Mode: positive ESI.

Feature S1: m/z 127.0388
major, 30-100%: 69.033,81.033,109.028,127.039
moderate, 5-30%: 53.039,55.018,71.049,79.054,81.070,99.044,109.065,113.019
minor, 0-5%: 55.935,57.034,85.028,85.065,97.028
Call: The ion is C6H7O3+. Eluted at 3.7 min. Collision energy 60.
Peak assignments: 127.039: precursor; 109.028: C6H5O2+ (loss of H2O); 99.044: C5H7O2+ (loss of CO); 97.028: C5H5O2+ (loss of CH2O); 81.033: C5H5O+ (loss of CH2O2); 71.049: C4H7O+ (loss of C2O2); 69.033: C4H5O+ (loss of C2H2O2); 55.018: C3H3O+ (loss of C3H4O2); 53.039: C4H5+ (loss of C2H2O3)

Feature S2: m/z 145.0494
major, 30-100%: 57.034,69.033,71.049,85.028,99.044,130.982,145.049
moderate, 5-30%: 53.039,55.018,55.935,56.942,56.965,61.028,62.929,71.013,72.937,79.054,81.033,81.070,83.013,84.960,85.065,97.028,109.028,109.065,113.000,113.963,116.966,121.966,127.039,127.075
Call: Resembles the [M+H-H2O]+ spectrum of Monomethyl glutaric acid (COC(=O)CCCC(=O)O, m/z 129.0546); the precursor differs by +O. That gives C6H9O4+. The formula is firmer than the structure. Eluted at 3.7 min. Collision energy 60.
Peak assignments: 145.049: precursor; 127.039: C6H7O3+ (loss of H2O); 99.044: C5H7O2+ (loss of CH2O2); 97.028: C5H5O2+ (loss of CH4O2); 85.028: C4H5O2+ (loss of C2H4O2); 81.033: C5H5O+ (loss of CH2O2 + H2O); 71.049: C4H7O+ (loss of C2H2O3); 71.013: C3H3O2+ (loss of C3H6O2); 69.033: C4H5O+ (loss of C2H4O3); 61.028: C2H5O2+ (loss of C4H4O2); 57.034: C3H5O+ (loss of C3H4O3); 55.018: C3H3O+ (loss of C3H6O3); 53.039: C4H5+ (loss of C2H4O4)

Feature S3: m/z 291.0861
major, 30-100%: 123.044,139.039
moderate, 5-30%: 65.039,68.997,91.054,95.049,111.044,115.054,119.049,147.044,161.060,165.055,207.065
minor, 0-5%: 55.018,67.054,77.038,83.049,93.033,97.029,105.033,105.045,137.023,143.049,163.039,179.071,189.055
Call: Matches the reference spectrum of epicatechin. Formula C15H14O6, ion [M+H]+, structure c12cc(O)cc(O)c1CC(O)C(c1ccc(O)c(O)c1)O2. Alternative with the same formula: 3`,4,4`,5,7-Pentahydroxyflavan (Oc1cc(O)c2c(c1)OC(c1ccc(O)c(O)c1)CC2O). Eluted at 3.8 min. Collision energy 60.
Peak assignments: 207.065: C11H11O4+ (loss of C4H4O2); 189.055: C11H9O3+; 179.071: C10H11O3+; 165.055: C9H9O3+; 163.039: C9H7O3+; 161.060: C10H9O2+; 147.044: C9H7O2+; 143.049: C10H7O+; 139.039: C7H7O3+; 137.023: C7H5O3+; 123.044: C7H7O2+; 119.049: C8H7O+; 115.054: C9H7+; 111.044: C6H7O2+; 105.033: C7H5O+; 97.029: C5H5O2+; 95.049: C6H7O+; 93.033: C6H5O+; 91.054: C7H7+; 83.049: C5H7O+; 68.997: C3HO2+; 67.054: C5H7+; 65.039: C5H5+; 55.018: C3H3O+

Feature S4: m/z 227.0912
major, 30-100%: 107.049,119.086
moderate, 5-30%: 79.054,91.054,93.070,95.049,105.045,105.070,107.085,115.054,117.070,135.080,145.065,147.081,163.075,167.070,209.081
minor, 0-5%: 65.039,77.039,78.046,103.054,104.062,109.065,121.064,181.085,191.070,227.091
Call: Likely formula C11H14O5 ([M+H]+, ion C11H15O5+). Eluted at 3.8 min. Collision energy 60.
Candidates for C11H14O5 [M+H]+, with the chance of each: Genipin, COC(=O)C1=COC(O)C2C(CO)=CCC12: 0.19; none of these: 0.81
Peak assignments: 227.091: precursor; 209.081: C11H13O4+ (loss of H2O); 167.070: C9H11O3+ (loss of C2H4O2); 163.075: C10H11O2+ (loss of CH2O2 + H2O); 147.081: C10H11O+ (loss of CH4O4); 145.065: C10H9O+ (loss of CH6O4); 135.080: C9H11O+ (loss of C2H4O4); 119.086: C9H11+; 117.070: C9H9+; 115.054: C9H7+; 107.085: C8H11+; 107.049: C7H7O+; 105.070: C8H9+; 103.054: C8H7+; 95.049: C6H7O+; 93.070: C7H9+; 91.054: C7H7+; 79.054: C6H7+

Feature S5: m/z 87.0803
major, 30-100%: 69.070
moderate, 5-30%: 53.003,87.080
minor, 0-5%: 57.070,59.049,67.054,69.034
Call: Likely formula C5H10O ([M+H]+, ion C5H11O+). Eluted at 3.8 min. Collision energy 60.
Candidates for C5H10O [M+H]+, with the chance of each: Cyclopentanol, OC1CCCC1: 0.25; 2-Methyltetrahydrofuran, CC1CCCO1: 0.05; Isoprenol, C=C(C)CCO: 0.04; Tetrahydropyran, C1CCOCC1: 0.03; none of these: 0.63
Peak assignments: 87.080: precursor; 69.070: C5H9+ (loss of H2O); 57.070: C4H9+ (loss of CH2O)

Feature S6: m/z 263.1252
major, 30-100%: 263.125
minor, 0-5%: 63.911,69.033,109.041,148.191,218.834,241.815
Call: Not annotated. Eluted at 3.9 min. Collision energy 60.

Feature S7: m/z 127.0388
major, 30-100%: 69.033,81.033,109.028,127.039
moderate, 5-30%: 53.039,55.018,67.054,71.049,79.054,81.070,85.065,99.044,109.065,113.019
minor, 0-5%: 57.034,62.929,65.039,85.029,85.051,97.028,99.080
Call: The ion is C6H7O3+. Eluted at 3.9 min. Collision energy 60.
Peak assignments: 127.039: precursor; 109.028: C6H5O2+ (loss of H2O); 99.044: C5H7O2+ (loss of CO); 97.028: C5H5O2+ (loss of CH2O); 81.033: C5H5O+ (loss of CH2O2); 71.049: C4H7O+ (loss of C2O2); 69.033: C4H5O+ (loss of C2H2O2); 55.018: C3H3O+ (loss of C3H4O2); 53.039: C4H5+ (loss of C2H2O3)

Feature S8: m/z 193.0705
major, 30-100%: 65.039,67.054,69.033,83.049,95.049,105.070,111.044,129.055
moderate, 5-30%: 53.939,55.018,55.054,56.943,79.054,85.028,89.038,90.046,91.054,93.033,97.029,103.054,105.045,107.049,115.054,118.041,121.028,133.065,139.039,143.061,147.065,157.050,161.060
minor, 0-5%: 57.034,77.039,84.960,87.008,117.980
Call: [M+H]+ of C7H12O6. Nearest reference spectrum Quinic acid, O=C(O)C1(O)CC(O)C(O)C(O)C1; the fit is partial, so an isomer is as likely. Eluted at 3.9 min. Collision energy 60.
Peak assignments: 139.039: C7H7O3+ (loss of 3 H2O); 129.055: C6H9O3+ (loss of CH2O2 + H2O); 121.028: C7H5O2+ (loss of H8O4); 111.044: C6H7O2+ (loss of CH6O4); 97.029: C5H5O2+ (loss of C2H8O4); 95.049: C6H7O+ (loss of CH6O5); 93.033: C6H5O+; 87.008: C3H3O3+; 85.028: C4H5O2+; 83.049: C5H7O+; 69.033: C4H5O+; 67.054: C5H7+; 65.039: C5H5+; 55.054: C4H7+; 55.018: C3H3O+

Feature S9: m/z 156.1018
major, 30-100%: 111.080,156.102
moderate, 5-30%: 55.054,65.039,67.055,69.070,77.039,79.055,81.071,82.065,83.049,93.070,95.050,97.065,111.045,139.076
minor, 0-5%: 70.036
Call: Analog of 4-(Aminomethyl)benzoic acid (NCc1ccc(C(=O)O)cc1); mass difference +4.0313, +H4. That gives C8H13NO2 ([M+H]+). Treat the relationship as a lead only. Eluted at 4.0 min. Collision energy 60.
Peak assignments: 156.102: precursor; 139.076: C8H11O2+ (loss of NH3); 111.080: C7H11O+ (loss of CH3NO); 95.050: C6H7O+ (loss of C2H7NO); 93.070: C7H9+ (loss of CH5NO2); 81.071: C6H9+ (loss of C2H5NO2); 79.055: C6H7+ (loss of C2H7NO2); 77.039: C6H5+ (loss of C2H9NO2); 69.070: C5H9+ (loss of C3H5NO2); 67.055: C5H7+ (loss of C3H7NO2); 65.039: C5H5+ (loss of C3H9NO2); 55.054: C4H7+

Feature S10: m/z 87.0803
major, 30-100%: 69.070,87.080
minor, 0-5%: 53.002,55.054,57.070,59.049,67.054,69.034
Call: Likely formula C5H10O ([M+H]+, ion C5H11O+). Eluted at 4.0 min. Collision energy 60.
Candidates for C5H10O [M+H]+, with the chance of each: Cyclopentanol, OC1CCCC1: 0.25; 2-Methyltetrahydrofuran, CC1CCCO1: 0.05; Isoprenol, C=C(C)CCO: 0.04; Tetrahydropyran, C1CCOCC1: 0.03; none of these: 0.63
Peak assignments: 87.080: precursor; 69.070: C5H9+ (loss of H2O); 57.070: C4H9+ (loss of CH2O)

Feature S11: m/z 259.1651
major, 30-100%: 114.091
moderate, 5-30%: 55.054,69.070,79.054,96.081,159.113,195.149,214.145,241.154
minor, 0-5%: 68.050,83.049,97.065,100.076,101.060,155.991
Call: Likely formula C12H22N2O4 ([M+H]+, ion C12H23N2O4+). Eluted at 4.0 min. Collision energy 60.
Peak assignments: 241.154: C12H21N2O3+ (loss of H2O); 214.145: C11H20NO3+ (loss of CH3NO); 195.149: C11H19N2O+ (loss of CH2O2 + H2O); 159.113: C7H15N2O2+; 114.091: C6H12NO+; 96.081: C6H10N+; 79.054: C6H7+; 69.070: C5H9+; 55.054: C4H7+

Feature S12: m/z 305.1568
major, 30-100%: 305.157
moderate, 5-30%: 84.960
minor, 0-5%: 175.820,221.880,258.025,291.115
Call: Unknown. Eluted at 4.1 min. Collision energy 60.

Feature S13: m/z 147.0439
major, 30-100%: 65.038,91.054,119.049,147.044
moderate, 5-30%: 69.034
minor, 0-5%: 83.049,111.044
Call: The ion is C9H7O2+. Eluted at 4.1 min. Collision energy 60.
Peak assignments: 147.044: precursor; 119.049: C8H7O+ (loss of CO); 91.054: C7H7+ (loss of C2O2); 65.038: C5H5+ (loss of C4H2O2)

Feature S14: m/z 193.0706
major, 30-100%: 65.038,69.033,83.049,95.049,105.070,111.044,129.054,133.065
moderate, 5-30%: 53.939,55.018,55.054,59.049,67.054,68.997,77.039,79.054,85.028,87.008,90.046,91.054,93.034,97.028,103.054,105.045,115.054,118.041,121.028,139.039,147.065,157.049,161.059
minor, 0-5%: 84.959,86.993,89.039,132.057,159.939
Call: C7H12O6, [M+H]+: Quinic acid or an isomer (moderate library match). O=C(O)C1(O)CC(O)C(O)C(O)C1. Eluted at 4.1 min. Collision energy 60.
Peak assignments: 139.039: C7H7O3+ (loss of 3 H2O); 129.054: C6H9O3+ (loss of CH2O2 + H2O); 121.028: C7H5O2+ (loss of H8O4); 111.044: C6H7O2+ (loss of CH6O4); 97.028: C5H5O2+ (loss of C2H8O4); 95.049: C6H7O+ (loss of CH6O5); 93.034: C6H5O+; 87.008: C3H3O3+; 85.028: C4H5O2+; 83.049: C5H7O+; 69.033: C4H5O+; 67.054: C5H7+; 65.038: C5H5+; 55.054: C4H7+; 55.018: C3H3O+

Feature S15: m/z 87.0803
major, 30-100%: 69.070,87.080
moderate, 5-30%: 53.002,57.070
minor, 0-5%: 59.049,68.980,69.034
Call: Likely formula C5H10O ([M+H]+, ion C5H11O+). Eluted at 4.1 min. Collision energy 60.
Candidates for C5H10O [M+H]+, with the chance of each: Cyclopentanol, OC1CCCC1: 0.25; 2-Methyltetrahydrofuran, CC1CCCO1: 0.05; Isoprenol, C=C(C)CCO: 0.04; Tetrahydropyran, C1CCOCC1: 0.03; none of these: 0.63
Peak assignments: 87.080: precursor; 69.070: C5H9+ (loss of H2O); 57.070: C4H9+ (loss of CH2O)

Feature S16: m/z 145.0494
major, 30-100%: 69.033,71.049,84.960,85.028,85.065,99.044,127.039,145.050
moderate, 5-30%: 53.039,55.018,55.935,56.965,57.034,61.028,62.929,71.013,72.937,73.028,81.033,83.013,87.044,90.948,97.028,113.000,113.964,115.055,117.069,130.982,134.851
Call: Level 3: related to the [M+H-H2O]+ ion of Monomethyl glutaric acid, COC(=O)CCCC(=O)O, with +O (+15.9949 Da). Ion formula C6H9O4+. The scaffold is a hypothesis. Eluted at 4.1 min. Collision energy 60.
Peak assignments: 145.050: precursor; 127.039: C6H7O3+ (loss of H2O); 99.044: C5H7O2+ (loss of CH2O2); 97.028: C5H5O2+ (loss of CH4O2); 87.044: C4H7O2+ (loss of C2H2O2); 85.028: C4H5O2+ (loss of C2H4O2); 81.033: C5H5O+ (loss of CH2O2 + H2O); 73.028: C3H5O2+ (loss of C3H4O2); 71.049: C4H7O+ (loss of C2H2O3); 71.013: C3H3O2+ (loss of C3H6O2); 69.033: C4H5O+ (loss of C2H4O3); 61.028: C2H5O2+ (loss of C4H4O2); 57.034: C3H5O+ (loss of C3H4O3); 55.018: C3H3O+ (loss of C3H6O3); 53.039: C4H5+ (loss of C2H4O4)

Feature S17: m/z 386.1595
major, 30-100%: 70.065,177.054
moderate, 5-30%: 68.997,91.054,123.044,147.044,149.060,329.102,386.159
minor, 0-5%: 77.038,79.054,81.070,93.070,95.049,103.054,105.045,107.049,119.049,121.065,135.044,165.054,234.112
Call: The ion is C21H24NO6+. Another ion of the same compound would help confirm this. Eluted at 4.2 min. Collision energy 60.
Peak assignments: 386.159: precursor; 329.102: C18H17O6+ (loss of C3H7N); 177.054: C10H9O3+; 149.060: C9H9O2+; 147.044: C9H7O2+; 123.044: C7H7O2+; 121.065: C8H9O+; 119.049: C8H7O+; 95.049: C6H7O+; 91.054: C7H7+; 70.065: C4H8N+; 68.997: C3HO2+

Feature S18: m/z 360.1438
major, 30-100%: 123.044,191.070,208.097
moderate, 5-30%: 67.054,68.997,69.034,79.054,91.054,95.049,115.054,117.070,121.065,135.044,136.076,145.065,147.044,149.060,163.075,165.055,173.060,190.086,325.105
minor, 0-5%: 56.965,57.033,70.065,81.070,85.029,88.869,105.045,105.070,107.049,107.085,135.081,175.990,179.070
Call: Likely formula C19H21NO6 ([M+H]+, ion C19H22NO6+). Eluted at 4.2 min. Collision energy 60.
Candidates for C19H21NO6 [M+H]+, with the chance of each: Oc1ccc(C2Oc3cc(O)c(C4CCCN4)c(O)c3CC2O)cc1O (in silico): 0.12; Oc1ccc(C2Oc3c(c(O)cc(O)c3C3CCCN3)CC2O)cc1O (in silico): 0.06; none of these: 0.82
Peak assignments: 208.097: C11H14NO3+; 191.070: C11H11O3+; 190.086: C11H12NO2+; 173.060: C11H9O2+; 165.055: C9H9O3+; 163.075: C10H11O2+; 149.060: C9H9O2+; 147.044: C9H7O2+; 145.065: C10H9O+; 136.076: C8H10NO+; 135.044: C8H7O2+; 123.044: C7H7O2+; 121.065: C8H9O+; 117.070: C9H9+; 115.054: C9H7+; 107.085: C8H11+; 95.049: C6H7O+; 91.054: C7H7+; 85.029: C4H5O2+; 81.070: C6H9+; 79.054: C6H7+; 69.034: C4H5O+; 68.997: C3HO2+; 67.054: C5H7+; 57.033: C3H5O+

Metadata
Sample origin: Quercus ilex
Instrument: Thermo Q Exactive Orbitrap
Method: positive mode
Time: day 12
Material: leaf
Treatment: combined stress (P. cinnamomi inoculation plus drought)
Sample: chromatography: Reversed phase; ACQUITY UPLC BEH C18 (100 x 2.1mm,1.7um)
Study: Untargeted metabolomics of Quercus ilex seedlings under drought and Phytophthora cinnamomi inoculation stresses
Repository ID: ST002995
